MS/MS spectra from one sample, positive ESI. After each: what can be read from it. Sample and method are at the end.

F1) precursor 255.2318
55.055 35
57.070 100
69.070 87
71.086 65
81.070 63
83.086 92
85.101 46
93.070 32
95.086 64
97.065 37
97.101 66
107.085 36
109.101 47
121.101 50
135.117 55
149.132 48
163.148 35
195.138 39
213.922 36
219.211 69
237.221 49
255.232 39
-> Composition C16H31O2+; not identified further. (p = 1.00). RT = 28 s.
Assigned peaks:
m/z 55.055 C4H7+
m/z 57.070 C4H9+ (C12H22O2 lost)
m/z 69.070 C5H9+ (C11H22O2 lost)
m/z 71.086 C5H11+ (C11H20O2 lost)
m/z 81.070 C6H9+ (C10H22O2 lost)
m/z 83.086 C6H11+ (C10H20O2 lost)
m/z 85.101 C6H13+ (C10H18O2 lost)
m/z 93.070 C7H9+ (C9H22O2 lost)
m/z 95.086 C7H11+ (C9H20O2 lost)
m/z 97.065 C6H9O+ (C10H22O lost)
m/z 97.101 C7H13+ (C9H18O2 lost)
m/z 107.085 C8H11+ (C8H20O2 lost)
m/z 109.101 C8H13+ (C8H18O2 lost)
m/z 121.101 C9H13+ (C7H18O2 lost)
m/z 135.117 C10H15+ (C6H16O2 lost)
m/z 219.211 C16H27+ (2 H2O lost)
m/z 237.221 C16H29O+ (H2O lost)
m/z 255.232 C16H31O2+ (precursor)

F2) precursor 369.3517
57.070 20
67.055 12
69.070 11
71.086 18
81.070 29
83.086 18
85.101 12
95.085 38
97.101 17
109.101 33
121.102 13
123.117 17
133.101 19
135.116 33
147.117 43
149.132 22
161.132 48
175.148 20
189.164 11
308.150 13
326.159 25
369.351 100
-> Composition C27H45+; not identified further. Likely class: Steroids and steroid derivatives. (p = 1.00). RT = 45 s.
Assigned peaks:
m/z 57.070 C4H9+
m/z 67.055 C5H7+
m/z 69.070 C5H9+
m/z 71.086 C5H11+
m/z 81.070 C6H9+
m/z 83.086 C6H11+
m/z 85.101 C6H13+
m/z 95.085 C7H11+
m/z 97.101 C7H13+
m/z 109.101 C8H13+
m/z 121.102 C9H13+
m/z 123.117 C9H15+
m/z 133.101 C10H13+
m/z 135.116 C10H15+
m/z 147.117 C11H15+
m/z 149.132 C11H17+
m/z 161.132 C12H17+
m/z 175.148 C13H19+ (C14H26 lost)
m/z 189.164 C14H21+ (C13H24 lost)
m/z 369.351 C27H45+ (precursor)

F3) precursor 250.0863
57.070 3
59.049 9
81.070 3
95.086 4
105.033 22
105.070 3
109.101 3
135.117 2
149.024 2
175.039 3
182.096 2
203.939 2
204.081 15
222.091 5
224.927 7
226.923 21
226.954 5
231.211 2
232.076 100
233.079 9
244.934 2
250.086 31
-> Likely formula C16H11NO2 ([M+H]+, ion C16H12NO2+). (p = 0.97). RT = 31 s.
Assigned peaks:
m/z 105.033 C7H5O+ (C9H7NO lost)
m/z 204.081 C15H10N+ (CH2O2 lost)
m/z 222.091 C15H12NO+ (CO lost)
m/z 232.076 C16H10NO+ (H2O lost)
m/z 250.086 C16H12NO2+ (precursor)

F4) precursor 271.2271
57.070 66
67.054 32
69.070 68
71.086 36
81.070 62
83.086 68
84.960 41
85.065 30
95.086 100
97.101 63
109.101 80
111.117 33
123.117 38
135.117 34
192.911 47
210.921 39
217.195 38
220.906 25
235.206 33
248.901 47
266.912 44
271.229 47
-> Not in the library, but it fragments like FA 18:2;O offset by -26.0157 = -C2H2. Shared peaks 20, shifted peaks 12. That gives C16H30O3 ([M+H]+). The formula is firmer than the structure. RT = 22 s.
Assigned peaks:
m/z 57.070 C4H9+
m/z 67.054 C5H7+
m/z 69.070 C5H9+
m/z 71.086 C5H11+
m/z 81.070 C6H9+ (C10H22O3 lost)
m/z 83.086 C6H11+ (C10H20O3 lost)
m/z 85.065 C5H9O+ (C11H22O2 lost)
m/z 95.086 C7H11+ (C9H20O3 lost)
m/z 97.101 C7H13+ (C9H18O3 lost)
m/z 109.101 C8H13+ (C8H18O3 lost)
m/z 111.117 C8H15+ (C8H16O3 lost)
m/z 123.117 C9H15+ (C7H16O3 lost)
m/z 135.117 C10H15+ (C6H16O3 lost)
m/z 217.195 C16H25+ (3 H2O lost)
m/z 235.206 C16H27O+ (2 H2O lost)
m/z 271.229 C16H31O3+ (precursor)

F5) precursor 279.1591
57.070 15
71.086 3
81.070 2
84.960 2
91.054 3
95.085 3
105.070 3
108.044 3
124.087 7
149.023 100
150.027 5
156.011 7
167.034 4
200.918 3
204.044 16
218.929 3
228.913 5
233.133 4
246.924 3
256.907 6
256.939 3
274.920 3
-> Likely formula C16H22O4 ([M+H]+, ion C16H23O4+). (p = 0.91). RT = 20 s.
Chance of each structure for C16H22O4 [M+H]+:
Dibutyl phthalate, CCCCOC(=O)c1ccccc1C(=O)OCCCC: 30%
Diisobutyl phthalate, CC(C)COC(=O)c1ccccc1C(=O)OCC(C)C: 6%
not listed: 64%
Assigned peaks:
m/z 57.070 C4H9+
m/z 149.023 C8H5O3+ (C8H18O lost)
m/z 167.034 C8H7O4+ (C8H16 lost)

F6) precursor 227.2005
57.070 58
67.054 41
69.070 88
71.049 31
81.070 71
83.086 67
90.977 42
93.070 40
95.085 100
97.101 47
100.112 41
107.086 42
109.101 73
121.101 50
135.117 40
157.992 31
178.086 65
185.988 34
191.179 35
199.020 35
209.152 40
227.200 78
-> Likely formula C14H26O2 ([M+H]+, ion C14H27O2+). (p = 0.91). RT = 20 s.
Assigned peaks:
m/z 57.070 C4H9+ (C10H18O2 lost)
m/z 67.054 C5H7+ (C9H20O2 lost)
m/z 69.070 C5H9+ (C9H18O2 lost)
m/z 71.049 C4H7O+ (C10H20O lost)
m/z 81.070 C6H9+ (C8H18O2 lost)
m/z 83.086 C6H11+ (C8H16O2 lost)
m/z 93.070 C7H9+ (C7H18O2 lost)
m/z 95.085 C7H11+ (C7H16O2 lost)
m/z 97.101 C7H13+ (C7H14O2 lost)
m/z 107.086 C8H11+ (C6H16O2 lost)
m/z 109.101 C8H13+ (C6H14O2 lost)
m/z 121.101 C9H13+ (C5H14O2 lost)
m/z 191.179 C14H23+ (2 H2O lost)
m/z 227.200 C14H27O2+ (precursor)

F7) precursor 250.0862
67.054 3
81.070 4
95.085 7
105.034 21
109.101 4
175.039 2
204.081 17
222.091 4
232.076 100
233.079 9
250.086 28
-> Composition C16H12NO2+; not identified further. (p = 1.00). RT = 4 s.
Assigned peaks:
m/z 105.034 C7H5O+ (C9H7NO lost)
m/z 204.081 C15H10N+ (CH2O2 lost)
m/z 232.076 C16H10NO+ (H2O lost)
m/z 250.086 C16H12NO2+ (precursor)

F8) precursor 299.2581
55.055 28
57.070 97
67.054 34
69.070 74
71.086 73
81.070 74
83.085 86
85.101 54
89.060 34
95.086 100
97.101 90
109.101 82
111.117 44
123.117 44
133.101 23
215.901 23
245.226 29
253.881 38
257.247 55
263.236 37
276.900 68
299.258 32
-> Composition C18H35O3+; not identified further. (p = 1.00). RT = 21 s.
Assigned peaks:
m/z 55.055 C4H7+
m/z 57.070 C4H9+
m/z 67.054 C5H7+
m/z 69.070 C5H9+
m/z 71.086 C5H11+
m/z 81.070 C6H9+
m/z 83.085 C6H11+
m/z 85.101 C6H13+
m/z 95.086 C7H11+
m/z 97.101 C7H13+
m/z 109.101 C8H13+ (C10H22O3 lost)
m/z 111.117 C8H15+ (C10H20O3 lost)
m/z 123.117 C9H15+ (C9H20O3 lost)
m/z 133.101 C10H13+ (C8H22O3 lost)
m/z 245.226 C18H29+ (3 H2O lost)
m/z 257.247 C16H33O2+ (C2H2O lost)
m/z 263.236 C18H31O+ (2 H2O lost)
m/z 299.258 C18H35O3+ (precursor)

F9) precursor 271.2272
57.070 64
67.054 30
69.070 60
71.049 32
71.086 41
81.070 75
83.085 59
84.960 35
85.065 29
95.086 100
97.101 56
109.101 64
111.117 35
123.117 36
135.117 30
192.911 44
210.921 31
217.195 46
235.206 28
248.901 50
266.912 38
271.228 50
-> Composition C16H31O3+; not identified further. (p = 0.99). RT = 43 s.
Chance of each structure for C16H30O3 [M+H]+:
9-Oxohexadecanoic acid, CCCCCCCC(=O)CCCCCCCC(=O)O: 24%
10-keto palmitic acid, CCCCCCC(=O)CCCCCCCCC(=O)O: 5%
not listed: 71%
Assigned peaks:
m/z 57.070 C4H9+
m/z 67.054 C5H7+
m/z 69.070 C5H9+
m/z 71.049 C4H7O+
m/z 71.086 C5H11+
m/z 81.070 C6H9+ (C10H22O3 lost)
m/z 83.085 C6H11+ (C10H20O3 lost)
m/z 85.065 C5H9O+ (C11H22O2 lost)
m/z 95.086 C7H11+ (C9H20O3 lost)
m/z 97.101 C7H13+ (C9H18O3 lost)
m/z 109.101 C8H13+ (C8H18O3 lost)
m/z 111.117 C8H15+ (C8H16O3 lost)
m/z 123.117 C9H15+ (C7H16O3 lost)
m/z 135.117 C10H15+ (C6H16O3 lost)
m/z 217.195 C16H25+ (3 H2O lost)
m/z 235.206 C16H27O+ (2 H2O lost)
m/z 271.228 C16H31O3+ (precursor)

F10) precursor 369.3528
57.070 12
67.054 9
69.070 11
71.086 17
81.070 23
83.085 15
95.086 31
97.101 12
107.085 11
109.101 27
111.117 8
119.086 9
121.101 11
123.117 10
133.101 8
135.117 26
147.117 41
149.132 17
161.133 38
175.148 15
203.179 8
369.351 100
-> Composition C27H45+; not identified further. (p = 1.00). RT = 23 s.
Assigned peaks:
m/z 57.070 C4H9+
m/z 67.054 C5H7+
m/z 69.070 C5H9+
m/z 71.086 C5H11+
m/z 81.070 C6H9+
m/z 83.085 C6H11+
m/z 95.086 C7H11+
m/z 97.101 C7H13+
m/z 107.085 C8H11+
m/z 109.101 C8H13+
m/z 111.117 C8H15+
m/z 119.086 C9H11+
m/z 121.101 C9H13+
m/z 123.117 C9H15+
m/z 133.101 C10H13+
m/z 135.117 C10H15+
m/z 147.117 C11H15+
m/z 149.132 C11H17+
m/z 161.133 C12H17+
m/z 175.148 C13H19+ (C14H26 lost)
m/z 203.179 C15H23+ (C12H22 lost)
m/z 369.351 C27H45+ (precursor)

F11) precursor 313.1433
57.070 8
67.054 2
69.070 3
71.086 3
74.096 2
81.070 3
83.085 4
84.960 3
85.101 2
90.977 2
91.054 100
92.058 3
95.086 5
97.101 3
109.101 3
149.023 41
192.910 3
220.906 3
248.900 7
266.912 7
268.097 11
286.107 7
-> Benzyl butyl phthalate, CCCCOC(=O)c1ccccc1C(=O)OCc1ccccc1 or a close isomer (C19H20O4, [M+H]+). Likely class: Benzene and substituted derivatives. (p = 0.92). RT = 23 s.
Chance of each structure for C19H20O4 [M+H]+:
Benzyl butyl phthalate, CCCCOC(=O)c1ccccc1C(=O)OCc1ccccc1: 45%
not listed: 55%
Assigned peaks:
m/z 57.070 C4H9+
m/z 91.054 C7H7+
m/z 95.086 C7H11+
m/z 149.023 C8H5O3+ (C11H16O lost)

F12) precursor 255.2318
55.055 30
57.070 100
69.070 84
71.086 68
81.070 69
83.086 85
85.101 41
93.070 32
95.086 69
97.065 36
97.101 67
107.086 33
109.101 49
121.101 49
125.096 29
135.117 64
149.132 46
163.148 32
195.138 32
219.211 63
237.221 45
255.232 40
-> Composition C16H31O2+; not identified further. (p = 1.00). RT = 18 s.
Assigned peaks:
m/z 55.055 C4H7+
m/z 57.070 C4H9+ (C12H22O2 lost)
m/z 69.070 C5H9+ (C11H22O2 lost)
m/z 71.086 C5H11+ (C11H20O2 lost)
m/z 81.070 C6H9+ (C10H22O2 lost)
m/z 83.086 C6H11+ (C10H20O2 lost)
m/z 85.101 C6H13+ (C10H18O2 lost)
m/z 93.070 C7H9+ (C9H22O2 lost)
m/z 95.086 C7H11+ (C9H20O2 lost)
m/z 97.065 C6H9O+ (C10H22O lost)
m/z 97.101 C7H13+ (C9H18O2 lost)
m/z 107.086 C8H11+ (C8H20O2 lost)
m/z 109.101 C8H13+ (C8H18O2 lost)
m/z 121.101 C9H13+ (C7H18O2 lost)
m/z 125.096 C8H13O+ (C8H18O lost)
m/z 135.117 C10H15+ (C6H16O2 lost)
m/z 219.211 C16H27+ (2 H2O lost)
m/z 237.221 C16H29O+ (H2O lost)
m/z 255.232 C16H31O2+ (precursor)

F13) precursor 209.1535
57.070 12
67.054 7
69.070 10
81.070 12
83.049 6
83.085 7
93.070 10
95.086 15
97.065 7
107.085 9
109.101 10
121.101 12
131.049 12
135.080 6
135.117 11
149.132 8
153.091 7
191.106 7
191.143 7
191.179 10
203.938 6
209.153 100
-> Composition C13H21O2+; not identified further. (p = 1.00). RT = 8 s.
Assigned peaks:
m/z 57.070 C4H9+ (C9H12O2 lost)
m/z 67.054 C5H7+ (C8H14O2 lost)
m/z 69.070 C5H9+ (C8H12O2 lost)
m/z 81.070 C6H9+ (C7H12O2 lost)
m/z 83.049 C5H7O+ (C8H14O lost)
m/z 83.085 C6H11+ (C7H10O2 lost)
m/z 93.070 C7H9+ (C6H12O2 lost)
m/z 95.086 C7H11+ (C6H10O2 lost)
m/z 97.065 C6H9O+ (C7H12O lost)
m/z 107.085 C8H11+ (C5H10O2 lost)
m/z 109.101 C8H13+ (C5H8O2 lost)
m/z 121.101 C9H13+ (C4H8O2 lost)
m/z 135.080 C9H11O+ (C4H10O lost)
m/z 135.117 C10H15+ (C3H6O2 lost)
m/z 149.132 C11H17+ (C2H4O2 lost)
m/z 153.091 C9H13O2+ (C4H8 lost)
m/z 191.143 C13H19O+ (H2O lost)
m/z 209.153 C13H21O2+ (precursor)

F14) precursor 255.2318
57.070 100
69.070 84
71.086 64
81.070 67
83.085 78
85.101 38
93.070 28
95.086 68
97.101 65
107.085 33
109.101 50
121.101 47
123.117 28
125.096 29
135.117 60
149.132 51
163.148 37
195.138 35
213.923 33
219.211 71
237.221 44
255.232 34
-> Composition C16H31O2+; not identified further. (p = 1.00). RT = 50 s.
Assigned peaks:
m/z 57.070 C4H9+ (C12H22O2 lost)
m/z 69.070 C5H9+ (C11H22O2 lost)
m/z 71.086 C5H11+ (C11H20O2 lost)
m/z 81.070 C6H9+ (C10H22O2 lost)
m/z 83.085 C6H11+ (C10H20O2 lost)
m/z 85.101 C6H13+ (C10H18O2 lost)
m/z 93.070 C7H9+ (C9H22O2 lost)
m/z 95.086 C7H11+ (C9H20O2 lost)
m/z 97.101 C7H13+ (C9H18O2 lost)
m/z 107.085 C8H11+ (C8H20O2 lost)
m/z 109.101 C8H13+ (C8H18O2 lost)
m/z 121.101 C9H13+ (C7H18O2 lost)
m/z 123.117 C9H15+ (C7H16O2 lost)
m/z 125.096 C8H13O+ (C8H18O lost)
m/z 135.117 C10H15+ (C6H16O2 lost)
m/z 219.211 C16H27+ (2 H2O lost)
m/z 237.221 C16H29O+ (H2O lost)
m/z 255.232 C16H31O2+ (precursor)

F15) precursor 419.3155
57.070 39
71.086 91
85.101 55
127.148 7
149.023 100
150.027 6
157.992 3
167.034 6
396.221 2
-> Composition C26H43O4+; not identified further. Likely class: Benzene and substituted derivatives. (p = 1.00). RT = 55 s.
Assigned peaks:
m/z 57.070 C4H9+
m/z 71.086 C5H11+
m/z 85.101 C6H13+
m/z 127.148 C9H19+
m/z 149.023 C8H5O3+
m/z 167.034 C8H7O4+

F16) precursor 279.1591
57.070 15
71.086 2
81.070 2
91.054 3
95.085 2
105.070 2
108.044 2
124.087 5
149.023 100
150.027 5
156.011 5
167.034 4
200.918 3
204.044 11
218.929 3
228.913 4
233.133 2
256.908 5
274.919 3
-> Likely formula C16H22O4 ([M+H]+, ion C16H23O4+). Likely class: Benzene and substituted derivatives. (p = 0.94). RT = 52 s.
Chance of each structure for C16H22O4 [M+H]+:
Dibutyl phthalate, CCCCOC(=O)c1ccccc1C(=O)OCCCC: 30%
Diisobutyl phthalate, CC(C)COC(=O)c1ccccc1C(=O)OCC(C)C: 6%
not listed: 64%
Assigned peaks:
m/z 57.070 C4H9+
m/z 149.023 C8H5O3+ (C8H18O lost)

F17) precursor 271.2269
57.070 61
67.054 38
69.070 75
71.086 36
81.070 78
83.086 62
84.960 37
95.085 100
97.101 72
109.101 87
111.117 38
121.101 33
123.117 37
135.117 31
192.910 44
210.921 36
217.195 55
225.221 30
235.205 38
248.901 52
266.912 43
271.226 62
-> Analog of FA 18:2;O; mass difference -26.0157, -C2H2. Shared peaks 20, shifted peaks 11. Likely C16H30O3, observed as [M+H]+. The link is tentative. RT = 54 s.
Assigned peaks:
m/z 57.070 C4H9+
m/z 67.054 C5H7+
m/z 69.070 C5H9+
m/z 71.086 C5H11+
m/z 81.070 C6H9+ (C10H22O3 lost)
m/z 83.086 C6H11+ (C10H20O3 lost)
m/z 95.085 C7H11+ (C9H20O3 lost)
m/z 97.101 C7H13+ (C9H18O3 lost)
m/z 109.101 C8H13+ (C8H18O3 lost)
m/z 111.117 C8H15+ (C8H16O3 lost)
m/z 121.101 C9H13+ (C7H18O3 lost)
m/z 123.117 C9H15+ (C7H16O3 lost)
m/z 135.117 C10H15+ (C6H16O3 lost)
m/z 217.195 C16H25+ (3 H2O lost)
m/z 235.205 C16H27O+ (2 H2O lost)
m/z 271.226 C16H31O3+ (precursor)

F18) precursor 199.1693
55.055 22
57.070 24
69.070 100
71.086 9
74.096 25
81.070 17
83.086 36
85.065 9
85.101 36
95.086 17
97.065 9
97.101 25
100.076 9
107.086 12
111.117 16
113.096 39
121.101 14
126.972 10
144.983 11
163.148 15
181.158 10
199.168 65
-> Composition C12H23O2+; not identified further. (p = 1.00). RT = 5 s.
Assigned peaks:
m/z 55.055 C4H7+ (C8H16O2 lost)
m/z 57.070 C4H9+ (C8H14O2 lost)
m/z 69.070 C5H9+ (C7H14O2 lost)
m/z 71.086 C5H11+ (C7H12O2 lost)
m/z 81.070 C6H9+ (C6H14O2 lost)
m/z 83.086 C6H11+ (C6H12O2 lost)
m/z 85.065 C5H9O+ (C7H14O lost)
m/z 85.101 C6H13+ (C6H10O2 lost)
m/z 95.086 C7H11+ (C5H12O2 lost)
m/z 97.065 C6H9O+ (C6H14O lost)
m/z 97.101 C7H13+ (C5H10O2 lost)
m/z 107.086 C8H11+ (C4H12O2 lost)
m/z 111.117 C8H15+ (C4H8O2 lost)
m/z 113.096 C7H13O+ (C5H10O lost)
m/z 121.101 C9H13+ (C3H10O2 lost)
m/z 163.148 C12H19+ (2 H2O lost)
m/z 181.158 C12H21O+ (H2O lost)
m/z 199.168 C12H23O2+ (precursor)

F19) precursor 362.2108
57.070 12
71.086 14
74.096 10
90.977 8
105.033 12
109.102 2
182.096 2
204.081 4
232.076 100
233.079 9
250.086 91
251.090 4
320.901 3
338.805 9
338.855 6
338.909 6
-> Formula C24H27NO2, ion [M+H]+. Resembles Octocrylene (CCCCC(CC)COC(=O)C(C#N)=C(c1ccccc1)c1ccccc1) but not peak for peak; possibly an isomer. RT = 50 s.
Assigned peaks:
m/z 57.070 C4H9+
m/z 71.086 C5H11+
m/z 105.033 C7H5O+
m/z 182.096 C13H12N+ (C11H16O2 lost)
m/z 204.081 C15H10N+ (C9H18O2 lost)
m/z 232.076 C16H10NO+ (C8H18O lost)
m/z 250.086 C16H12NO2+ (C8H16 lost)

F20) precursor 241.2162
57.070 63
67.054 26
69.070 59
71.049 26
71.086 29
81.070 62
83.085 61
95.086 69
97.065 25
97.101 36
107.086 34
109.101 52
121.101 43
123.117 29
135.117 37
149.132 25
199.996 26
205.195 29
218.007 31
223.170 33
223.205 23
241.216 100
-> Composition C15H29O2+; not identified further. (p = 0.99). RT = 20 s.
Assigned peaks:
m/z 57.070 C4H9+ (C11H20O2 lost)
m/z 67.054 C5H7+ (C10H22O2 lost)
m/z 69.070 C5H9+ (C10H20O2 lost)
m/z 71.049 C4H7O+ (C11H22O lost)
m/z 71.086 C5H11+ (C10H18O2 lost)
m/z 81.070 C6H9+ (C9H20O2 lost)
m/z 83.085 C6H11+ (C9H18O2 lost)
m/z 95.086 C7H11+ (C8H18O2 lost)
m/z 97.065 C6H9O+ (C9H20O lost)
m/z 97.101 C7H13+ (C8H16O2 lost)
m/z 107.086 C8H11+ (C7H18O2 lost)
m/z 109.101 C8H13+ (C7H16O2 lost)
m/z 121.101 C9H13+ (C6H16O2 lost)
m/z 123.117 C9H15+ (C6H14O2 lost)
m/z 205.195 C15H25+ (2 H2O lost)
m/z 223.205 C15H27O+ (H2O lost)
m/z 241.216 C15H29O2+ (precursor)

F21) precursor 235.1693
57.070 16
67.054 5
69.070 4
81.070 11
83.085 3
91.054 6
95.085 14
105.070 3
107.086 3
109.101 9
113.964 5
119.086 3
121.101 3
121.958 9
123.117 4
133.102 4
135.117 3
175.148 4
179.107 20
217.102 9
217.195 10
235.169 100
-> Likely formula C15H22O2 ([M+H]+, ion C15H23O2+). (p = 0.94). RT = 9 s.
Chance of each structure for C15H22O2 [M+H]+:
3,5-Ditert-butyl-4-hydroxybenzaldehyde, CC(C)(C)c1cc(C=O)cc(C(C)(C)C)c1O: 11%
3,5-Di-tert-butylsalicylaldehyde, CC(C)(C)c1cc(C=O)c(O)c(C(C)(C)C)c1: 11%
3,5-Di-tert-butylbenzoic acid, CC(C)(C)c1cc(C(=O)O)cc(C(C)(C)C)c1: 4%
not listed: 74%
Assigned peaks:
m/z 57.070 C4H9+ (C11H14O2 lost)
m/z 67.054 C5H7+ (C10H16O2 lost)
m/z 69.070 C5H9+ (C10H14O2 lost)
m/z 81.070 C6H9+ (C9H14O2 lost)
m/z 83.085 C6H11+ (C9H12O2 lost)
m/z 91.054 C7H7+ (C8H16O2 lost)
m/z 95.085 C7H11+ (C8H12O2 lost)
m/z 105.070 C8H9+ (C7H14O2 lost)
m/z 107.086 C8H11+ (C7H12O2 lost)
m/z 109.101 C8H13+ (C7H10O2 lost)
m/z 119.086 C9H11+ (C6H12O2 lost)
m/z 121.101 C9H13+ (C6H10O2 lost)
m/z 123.117 C9H15+ (C6H8O2 lost)
m/z 133.102 C10H13+ (C5H10O2 lost)
m/z 135.117 C10H15+ (C5H8O2 lost)
m/z 175.148 C13H19+ (C2H4O2 lost)
m/z 179.107 C11H15O2+ (C4H8 lost)
m/z 235.169 C15H23O2+ (precursor)

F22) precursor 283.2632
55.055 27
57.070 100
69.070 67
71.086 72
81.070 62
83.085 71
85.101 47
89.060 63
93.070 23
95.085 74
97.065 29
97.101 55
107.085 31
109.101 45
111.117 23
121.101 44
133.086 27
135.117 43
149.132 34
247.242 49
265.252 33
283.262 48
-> Composition C18H35O2+; not identified further. (p = 1.00). RT = 18 s.
Assigned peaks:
m/z 55.055 C4H7+
m/z 57.070 C4H9+
m/z 69.070 C5H9+
m/z 71.086 C5H11+
m/z 81.070 C6H9+
m/z 83.085 C6H11+
m/z 85.101 C6H13+ (C12H22O2 lost)
m/z 93.070 C7H9+ (C11H26O2 lost)
m/z 95.085 C7H11+ (C11H24O2 lost)
m/z 97.065 C6H9O+ (C12H26O lost)
m/z 97.101 C7H13+ (C11H22O2 lost)
m/z 107.085 C8H11+ (C10H24O2 lost)
m/z 109.101 C8H13+ (C10H22O2 lost)
m/z 111.117 C8H15+ (C10H20O2 lost)
m/z 121.101 C9H13+ (C9H22O2 lost)
m/z 135.117 C10H15+ (C8H20O2 lost)
m/z 149.132 C11H17+ (C7H18O2 lost)
m/z 247.242 C18H31+ (2 H2O lost)
m/z 265.252 C18H33O+ (H2O lost)
m/z 283.262 C18H35O2+ (precursor)

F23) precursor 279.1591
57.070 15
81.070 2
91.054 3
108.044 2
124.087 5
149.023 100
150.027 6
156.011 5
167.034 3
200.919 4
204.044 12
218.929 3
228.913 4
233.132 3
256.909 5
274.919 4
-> Likely formula C16H22O4 ([M+H]+, ion C16H23O4+). Likely class: Benzene and substituted derivatives. (p = 0.94). RT = 41 s.
Chance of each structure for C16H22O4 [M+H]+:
Dibutyl phthalate, CCCCOC(=O)c1ccccc1C(=O)OCCCC: 30%
Diisobutyl phthalate, CC(C)COC(=O)c1ccccc1C(=O)OCC(C)C: 6%
not listed: 64%
Assigned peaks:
m/z 57.070 C4H9+
m/z 149.023 C8H5O3+ (C8H18O lost)

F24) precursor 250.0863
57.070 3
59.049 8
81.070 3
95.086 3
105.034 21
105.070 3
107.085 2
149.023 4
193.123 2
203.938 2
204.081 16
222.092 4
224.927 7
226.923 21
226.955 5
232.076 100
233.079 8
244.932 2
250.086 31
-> Composition C16H12NO2+; not identified further. (p = 1.00). RT = 42 s.
Assigned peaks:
m/z 105.034 C7H5O+ (C9H7NO lost)
m/z 204.081 C15H10N+ (CH2O2 lost)
m/z 222.092 C15H12NO+ (CO lost)
m/z 232.076 C16H10NO+ (H2O lost)
m/z 250.086 C16H12NO2+ (precursor)

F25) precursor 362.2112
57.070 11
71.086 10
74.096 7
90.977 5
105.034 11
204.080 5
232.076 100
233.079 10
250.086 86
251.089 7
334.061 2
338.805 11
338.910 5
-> Level 3: C24H27NO2 | [M+H]+ | Octocrylene or isomer | c1(C(=C(C#N)C(=O)OCC(CC)CCCC)c2ccccc2)ccccc1. RT = 27 s.
Assigned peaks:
m/z 57.070 C4H9+
m/z 71.086 C5H11+
m/z 105.034 C7H5O+
m/z 204.080 C15H10N+ (C9H18O2 lost)
m/z 232.076 C16H10NO+ (C8H18O lost)
m/z 250.086 C16H12NO2+ (C8H16 lost)

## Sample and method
Mass spectrometer: Q Exactive
Method: C18 positive ESI Q Exactive Plus
Run type: standard
Dataset: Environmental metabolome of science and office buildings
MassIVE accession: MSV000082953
